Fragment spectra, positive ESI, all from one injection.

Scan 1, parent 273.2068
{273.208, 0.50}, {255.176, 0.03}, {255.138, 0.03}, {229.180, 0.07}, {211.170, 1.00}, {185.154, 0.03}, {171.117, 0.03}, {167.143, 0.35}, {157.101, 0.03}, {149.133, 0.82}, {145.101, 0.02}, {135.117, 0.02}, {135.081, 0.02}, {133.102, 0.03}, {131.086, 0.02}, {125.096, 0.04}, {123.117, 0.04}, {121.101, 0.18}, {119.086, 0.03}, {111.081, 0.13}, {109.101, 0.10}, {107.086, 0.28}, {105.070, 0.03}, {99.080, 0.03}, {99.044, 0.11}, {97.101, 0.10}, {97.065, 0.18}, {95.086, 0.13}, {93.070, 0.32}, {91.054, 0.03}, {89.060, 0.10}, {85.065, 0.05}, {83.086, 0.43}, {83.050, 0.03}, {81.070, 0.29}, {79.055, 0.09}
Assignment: Composition C15H29O4+; not identified further. Class: Fatty Acyls. Estimated probability 1.00. Retention time: 7.8 min.
Peak assignments: m/z 273.208 C15H29O4+ (precursor); m/z 229.180 C13H25O3+; m/z 211.170 C13H23O2+; m/z 167.143 C11H19O+; m/z 149.133 C11H17+; m/z 125.096 C8H13O+; m/z 121.101 C9H13+; m/z 111.081 C7H11O+; m/z 109.101 C8H13+; m/z 107.086 C8H11+; m/z 99.044 C5H7O2+; m/z 97.101 C7H13+; m/z 97.065 C6H9O+; m/z 95.086 C7H11+; m/z 93.070 C7H9+; m/z 85.065 C5H9O+; m/z 83.086 C6H11+; m/z 81.070 C6H9+; m/z 79.055 C6H7+

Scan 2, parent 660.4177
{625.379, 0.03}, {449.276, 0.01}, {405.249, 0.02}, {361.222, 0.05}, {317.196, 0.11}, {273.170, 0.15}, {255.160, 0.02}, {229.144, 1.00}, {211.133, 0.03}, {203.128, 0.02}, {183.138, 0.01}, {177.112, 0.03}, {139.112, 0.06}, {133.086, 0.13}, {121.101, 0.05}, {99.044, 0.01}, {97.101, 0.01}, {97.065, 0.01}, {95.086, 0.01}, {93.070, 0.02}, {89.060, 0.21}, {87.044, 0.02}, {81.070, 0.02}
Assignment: Likely formula C30H58O14 ([M+NH4]+, ion C30H62NO14+). Estimated probability 0.99. Retention time: 7.4 min.
Possible structures for C30H58O14 [M+NH4]+ (probability): O=C(CCCCCCCCC(=O)OCCOCCOCCOCCOCCO)OCCOCCOCCOCCOCCO (in silico): 11%; O=C(O)CCCCCCCCC(=O)OCCOCCOCCOCCOCCOCCOCCOCCOCCOCCO (in silico): 5%; other: 84%
Peak assignments: m/z 361.222 C18H33O7+; m/z 317.196 C16H29O6+; m/z 273.170 C14H25O5+; m/z 229.144 C12H21O4+; m/z 139.112 C9H15O+; m/z 121.101 C9H13+; m/z 89.060 C4H9O2+

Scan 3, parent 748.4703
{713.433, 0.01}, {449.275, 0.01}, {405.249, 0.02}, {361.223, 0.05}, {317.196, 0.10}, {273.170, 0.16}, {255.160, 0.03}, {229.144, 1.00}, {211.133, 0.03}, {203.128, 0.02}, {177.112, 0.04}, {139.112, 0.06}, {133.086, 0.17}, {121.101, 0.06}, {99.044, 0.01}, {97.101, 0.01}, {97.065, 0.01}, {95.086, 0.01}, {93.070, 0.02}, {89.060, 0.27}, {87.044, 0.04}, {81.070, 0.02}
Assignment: Likely formula C34H66O16 ([M+NH4]+, ion C34H70NO16+). Estimated probability 0.94. Retention time: 7.5 min.
Possible structures for C34H66O16 [M+NH4]+ (probability): O=C(O)CCCCCCCCC(=O)OCCOCCOCCOCCOCCOCCOCCOCCOCCOCCOCCOCCO (in silico): 9%; O=C(CCCCCCCCC(=O)OCCOCCOCCOCCOCCOCCO)OCCOCCOCCOCCOCCOCCO (in silico): 7%; other: 84%
Peak assignments: m/z 361.223 C18H33O7+; m/z 317.196 C16H29O6+; m/z 273.170 C14H25O5+; m/z 229.144 C12H21O4+; m/z 139.112 C9H15O+; m/z 121.101 C9H13+; m/z 89.060 C4H9O2+

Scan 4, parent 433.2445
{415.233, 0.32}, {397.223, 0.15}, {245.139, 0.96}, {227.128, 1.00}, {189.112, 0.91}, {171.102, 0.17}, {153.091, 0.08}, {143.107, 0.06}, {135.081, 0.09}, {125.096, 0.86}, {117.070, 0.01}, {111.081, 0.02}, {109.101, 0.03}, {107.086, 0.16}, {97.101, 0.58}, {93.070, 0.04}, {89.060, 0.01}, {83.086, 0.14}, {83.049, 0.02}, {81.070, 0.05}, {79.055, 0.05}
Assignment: Best ion formula, uncertain: C21H37O9+. Retention time: 7.9 min.
Peak assignments: m/z 415.233 C21H35O8+; m/z 397.223 C21H33O7+; m/z 245.139 C12H21O5+; m/z 227.128 C12H19O4+; m/z 189.112 C9H17O4+; m/z 171.102 C9H15O3+; m/z 153.091 C9H13O2+; m/z 143.107 C8H15O2+; m/z 135.081 C9H11O+; m/z 125.096 C8H13O+; m/z 107.086 C8H11+; m/z 97.101 C7H13+; m/z 83.086 C6H11+; m/z 81.070 C6H9+; m/z 79.055 C6H7+

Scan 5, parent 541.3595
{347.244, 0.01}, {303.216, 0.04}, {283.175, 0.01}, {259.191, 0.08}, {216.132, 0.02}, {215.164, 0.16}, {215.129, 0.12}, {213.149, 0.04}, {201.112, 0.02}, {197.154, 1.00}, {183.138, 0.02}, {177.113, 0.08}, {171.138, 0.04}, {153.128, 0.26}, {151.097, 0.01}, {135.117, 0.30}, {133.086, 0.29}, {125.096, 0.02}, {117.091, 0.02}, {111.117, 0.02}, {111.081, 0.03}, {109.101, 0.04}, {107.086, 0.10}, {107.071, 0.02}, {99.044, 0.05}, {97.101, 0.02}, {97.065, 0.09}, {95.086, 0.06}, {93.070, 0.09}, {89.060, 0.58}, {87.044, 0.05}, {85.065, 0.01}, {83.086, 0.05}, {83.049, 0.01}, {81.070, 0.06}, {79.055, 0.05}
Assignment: Composition C26H53O11+; not identified further. This ion alone may not settle the call. Estimated probability 0.95. Retention time: 7.6 min.
Peak assignments: m/z 303.216 C16H31O5+; m/z 259.191 C14H27O4+; m/z 215.164 C12H23O3+; m/z 215.129 C11H19O4+; m/z 213.149 C12H21O3+; m/z 197.154 C12H21O2+; m/z 171.138 C10H19O2+; m/z 153.128 C10H17O+; m/z 135.117 C10H15+; m/z 107.086 C8H11+; m/z 99.044 C5H7O2+; m/z 97.065 C6H9O+; m/z 95.086 C7H11+; m/z 93.070 C7H9+; m/z 89.060 C4H9O2+; m/z 87.044 C4H7O2+; m/z 83.086 C6H11+; m/z 81.070 C6H9+; m/z 79.055 C6H7+

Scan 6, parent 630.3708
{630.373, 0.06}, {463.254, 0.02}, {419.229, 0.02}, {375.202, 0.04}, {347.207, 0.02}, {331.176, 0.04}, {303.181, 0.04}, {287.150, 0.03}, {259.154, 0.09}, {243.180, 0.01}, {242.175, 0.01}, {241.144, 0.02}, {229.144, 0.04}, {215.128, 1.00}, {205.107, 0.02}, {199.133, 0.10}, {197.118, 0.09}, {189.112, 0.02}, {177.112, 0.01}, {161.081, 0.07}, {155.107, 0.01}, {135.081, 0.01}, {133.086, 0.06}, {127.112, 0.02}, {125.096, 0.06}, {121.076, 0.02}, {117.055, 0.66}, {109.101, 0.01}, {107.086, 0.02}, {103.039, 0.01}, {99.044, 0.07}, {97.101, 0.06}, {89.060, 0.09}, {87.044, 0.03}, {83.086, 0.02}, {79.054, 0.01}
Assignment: Likely formula C28H52O14 ([M+NH4]+, ion C28H56NO14+). Estimated probability 0.98. Retention time: 7.5 min.
Possible structures for C28H52O14 [M+NH4]+ (probability): COC(=O)COCCOCCOCCOCCOCCOCCOCCOCCOC(=O)CCCCCCCC(=O)O (in silico): 13%; other: 87%
Peak assignments: m/z 630.373 C28H56NO14+ (precursor); m/z 259.154 C13H23O5+; m/z 229.144 C12H21O4+; m/z 215.128 C11H19O4+; m/z 199.133 C11H19O3+; m/z 197.118 C11H17O3+; m/z 161.081 C7H13O4+; m/z 125.096 C8H13O+; m/z 117.055 C5H9O3+; m/z 99.044 C5H7O2+; m/z 97.101 C7H13+; m/z 89.060 C4H9O2+

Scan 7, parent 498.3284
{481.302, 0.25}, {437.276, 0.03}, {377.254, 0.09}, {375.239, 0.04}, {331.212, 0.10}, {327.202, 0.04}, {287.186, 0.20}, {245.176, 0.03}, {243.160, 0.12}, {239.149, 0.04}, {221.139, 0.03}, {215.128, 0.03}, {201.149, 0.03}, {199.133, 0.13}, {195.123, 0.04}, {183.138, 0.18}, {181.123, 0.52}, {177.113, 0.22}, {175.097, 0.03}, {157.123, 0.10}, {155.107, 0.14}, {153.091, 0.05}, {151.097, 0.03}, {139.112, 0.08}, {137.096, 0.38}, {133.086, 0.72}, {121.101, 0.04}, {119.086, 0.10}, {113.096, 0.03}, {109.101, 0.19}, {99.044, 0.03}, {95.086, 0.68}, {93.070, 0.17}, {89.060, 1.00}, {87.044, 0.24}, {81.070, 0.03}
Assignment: Likely formula C23H44O10 ([M+NH4]+, ion C23H48NO10+). Estimated probability 0.96. Retention time: 7.6 min.
Peak assignments: m/z 481.302 C23H45O10+; m/z 377.254 C19H37O7+; m/z 327.202 C14H31O8+; m/z 243.160 C13H23O4+; m/z 239.149 C10H23O6+; m/z 199.133 C11H19O3+; m/z 195.123 C8H19O5+; m/z 183.138 C11H19O2+; m/z 181.123 C11H17O2+; m/z 157.123 C9H17O2+; m/z 155.107 C9H15O2+; m/z 153.091 C9H13O2+; m/z 139.112 C9H15O+; m/z 137.096 C9H13O+; m/z 121.101 C9H13+; m/z 119.086 C9H11+; m/z 109.101 C8H13+; m/z 95.086 C7H11+; m/z 93.070 C7H9+; m/z 89.060 C4H9O2+; m/z 87.044 C4H7O2+

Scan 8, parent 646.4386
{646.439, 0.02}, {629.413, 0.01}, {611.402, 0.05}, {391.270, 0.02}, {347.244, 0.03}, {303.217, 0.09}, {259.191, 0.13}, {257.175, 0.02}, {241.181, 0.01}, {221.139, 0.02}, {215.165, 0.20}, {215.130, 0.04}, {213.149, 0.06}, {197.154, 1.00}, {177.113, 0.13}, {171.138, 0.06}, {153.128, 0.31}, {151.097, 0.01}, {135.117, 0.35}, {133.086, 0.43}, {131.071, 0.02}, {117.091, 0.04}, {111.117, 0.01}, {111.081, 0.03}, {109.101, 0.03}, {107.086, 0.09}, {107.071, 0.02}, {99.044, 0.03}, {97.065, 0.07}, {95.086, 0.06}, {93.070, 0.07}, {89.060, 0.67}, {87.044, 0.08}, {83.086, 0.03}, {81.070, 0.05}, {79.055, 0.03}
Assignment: Likely formula C30H60O13 ([M+NH4]+, ion C30H64NO13+). Estimated probability 0.99. Retention time: 7.7 min.
Possible structures for C30H60O13 [M+NH4]+ (probability): O=C(CCCCCCCCCO)OCCOCCOCCOCCOCCOCCOCCOCCOCCOCCO (in silico): 12%; other: 88%
Peak assignments: m/z 646.439 C30H64NO13+ (precursor); m/z 611.402 C30H59O12+; m/z 303.217 C16H31O5+; m/z 259.191 C14H27O4+; m/z 215.165 C12H23O3+; m/z 213.149 C12H21O3+; m/z 197.154 C12H21O2+; m/z 171.138 C10H19O2+; m/z 153.128 C10H17O+; m/z 135.117 C10H15+; m/z 107.086 C8H11+; m/z 97.065 C6H9O+; m/z 95.086 C7H11+; m/z 93.070 C7H9+; m/z 89.060 C4H9O2+; m/z 87.044 C4H7O2+; m/z 81.070 C6H9+

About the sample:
Source given for the study: environmental samples
Instrument: Q Exactive
Run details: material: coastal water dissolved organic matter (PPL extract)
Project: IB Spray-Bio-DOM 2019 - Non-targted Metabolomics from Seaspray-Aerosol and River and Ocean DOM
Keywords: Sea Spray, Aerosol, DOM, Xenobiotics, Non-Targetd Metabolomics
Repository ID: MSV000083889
